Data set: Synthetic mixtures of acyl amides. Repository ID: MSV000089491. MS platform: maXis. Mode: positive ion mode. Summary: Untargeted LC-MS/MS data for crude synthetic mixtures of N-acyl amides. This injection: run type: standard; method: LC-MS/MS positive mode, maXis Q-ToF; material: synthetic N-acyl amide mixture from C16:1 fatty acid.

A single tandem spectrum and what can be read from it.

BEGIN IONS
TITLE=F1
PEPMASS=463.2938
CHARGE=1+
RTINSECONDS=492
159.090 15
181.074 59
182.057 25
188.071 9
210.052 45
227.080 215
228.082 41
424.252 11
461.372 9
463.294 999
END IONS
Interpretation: Likely formula C27H40N2O3 ([M+Na]+, ion C27H40N2NaO3+). Class: Carboxylic acids and derivatives. Another ion of the same compound would help confirm this. (p = 0.92).
Assigned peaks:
463.294 C27H40N2NaO3+ precursor
227.080 C11H12N2NaO2+
210.052 C11H9NNaO2+
188.071 C11H10NO2+
182.057 C10H9NNaO+
181.074 C10H10N2Na+
